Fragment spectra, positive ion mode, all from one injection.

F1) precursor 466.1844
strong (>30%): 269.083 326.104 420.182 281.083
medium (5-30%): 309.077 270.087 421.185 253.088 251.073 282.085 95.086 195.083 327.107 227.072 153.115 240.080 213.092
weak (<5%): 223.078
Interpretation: Ion C26H28NO7+, likely [M+H]+ of C26H27NO7; structure open. Confidence 0.99. Retention 4.8 min.
Peaks:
- 95.086 = C7H11+
- 195.083 = C14H11O+
- 213.092 = C14H13O2+
- 223.078 = C15H11O2+
- 227.072 = C14H11O3+
- 240.080 = C18H10N+
- 251.073 = C16H11O3+
- 253.088 = C16H13O3+
- 269.083 = C16H13O4+
- 281.083 = C17H13O4+
- 309.077 = C18H13O5+
- 326.104 = C18H16NO5+
- 420.182 = C25H26NO5+ loss of CH2O2

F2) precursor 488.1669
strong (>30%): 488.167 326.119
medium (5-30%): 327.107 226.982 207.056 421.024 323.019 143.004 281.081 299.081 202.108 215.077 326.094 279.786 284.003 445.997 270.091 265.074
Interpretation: Ion C26H27NNaO7+, likely [M+Na]+ of C26H27NO7; structure open. This ion alone may not settle the call. Confidence 0.93. Retention 4.8 min.
Peaks:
- 202.108 = C9H16NO4+
- 488.167 = C26H27NNaO7+ (precursor)

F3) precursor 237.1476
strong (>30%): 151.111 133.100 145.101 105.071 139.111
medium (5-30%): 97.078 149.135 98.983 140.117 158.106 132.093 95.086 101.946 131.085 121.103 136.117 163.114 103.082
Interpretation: The ion is C14H21O3+. Confidence 0.91. Retention 5.3 min.
Peaks:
- 95.086 = C7H11+
- 105.071 = C8H9+
- 121.103 = C9H13+
- 131.085 = C10H11+
- 133.100 = C10H13+
- 139.111 = C9H15O+ loss of C5H6O2
- 145.101 = C11H13+ loss of C3H8O3
- 149.135 = C11H17+ loss of C3H4O3
- 151.111 = C10H15O+ loss of C4H6O2
- 163.114 = C11H15O+ loss of C3H6O2
Ranked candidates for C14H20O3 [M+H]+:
- (3-hydroxy-1-adamantyl) 2-methylprop-2-enoate, C=C(C)C(=O)OC12CC3CC(CC(O)(C3)C1)C2, p=0.19
- C=C(C)C(=O)OC1CC2CC1CC2C1(C)CO1, p=0.07
- C=C(C)C(=O)OC(C)(C)C1CC2CC1C1OC21, p=0.04
- something else, p=0.70

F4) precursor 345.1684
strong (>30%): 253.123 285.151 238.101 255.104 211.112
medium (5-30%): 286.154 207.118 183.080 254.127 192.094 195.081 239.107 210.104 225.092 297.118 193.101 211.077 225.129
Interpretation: Ion C20H25O5+, likely [M+H]+ of C20H24O5; structure open. Likely class: Benzopyrans. Confidence 0.94. Retention 5.7 min.
Peaks:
- 183.080 = C13H11O+
- 193.101 = C15H13+
- 195.081 = C14H11O+
- 207.118 = C16H15+
- 211.077 = C14H11O2+
- 211.112 = C15H15O+
- 225.092 = C15H13O2+
- 225.129 = C16H17O+
- 253.123 = C17H17O2+ loss of C3H8O3
- 255.104 = C16H15O3+ loss of C4H10O2
- 285.151 = C18H21O3+ loss of C2H4O2
Ranked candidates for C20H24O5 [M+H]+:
- Eriostoic acid, COc1c2c(c(CCC(=O)O)c3c1C=CC(C)(C)O3)OC(C)(C)C=C2, p=0.09
- Eriostemoic acid, COc1c2c(c3c(c1CCC(=O)O)OC(C)(C)C=C3)OC(C)(C)C=C2, p=0.07
- something else, p=0.84

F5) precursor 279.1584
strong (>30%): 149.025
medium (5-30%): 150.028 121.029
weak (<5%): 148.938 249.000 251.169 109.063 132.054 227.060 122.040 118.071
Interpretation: Ion C16H23O4+, likely [M+H]+ of C16H22O4; structure open. Likely class: Benzene and substituted derivatives. Confidence 0.94. Retention 6.2 min.
Peaks:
- 121.029 = C7H5O2+
- 149.025 = C8H5O3+
Ranked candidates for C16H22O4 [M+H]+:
- Dibutyl phthalate, CCCCOC(=O)c1ccccc1C(=O)OCCCC, p=0.25
- Diisobutyl phthalate, CC(C)COC(=O)c1ccccc1C(=O)OCC(C)C, p=0.12
- Butyl isobutyl phthalate, CCCCOC(=O)c1ccccc1C(=O)OCC(C)C, p=0.04
- something else, p=0.59

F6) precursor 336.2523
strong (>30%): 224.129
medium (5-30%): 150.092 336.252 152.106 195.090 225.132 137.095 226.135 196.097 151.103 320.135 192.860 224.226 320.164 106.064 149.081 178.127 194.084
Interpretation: The ion is C20H34NO3+. Confidence 0.98. Retention 7.1 min.
Peaks:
- 106.064 = C7H8N+
- 137.095 = C9H13O+
- 150.092 = C9H12NO+
- 152.106 = C9H14NO+
- 194.084 = C10H12NO3+
- 196.097 = C10H14NO3+
- 224.129 = C12H18NO3+
- 336.252 = C20H34NO3+ (precursor)

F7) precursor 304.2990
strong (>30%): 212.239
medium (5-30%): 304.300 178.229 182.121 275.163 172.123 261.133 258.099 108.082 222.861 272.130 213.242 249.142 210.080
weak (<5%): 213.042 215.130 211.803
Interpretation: The ion is C21H38N+. Likely class: Benzene and substituted derivatives. Confidence 0.94. Retention 8.9 min.
Peaks:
- 108.082 = C7H10N+
- 212.239 = C14H30N+ loss of C7H8
- 304.300 = C21H38N+ (precursor)

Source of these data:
Instrument: maXis
Run type: standard
Material: natural product library compound MLS001142796
Method: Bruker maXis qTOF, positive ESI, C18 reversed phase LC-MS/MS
Study: NIH Natural Products Library
Accession: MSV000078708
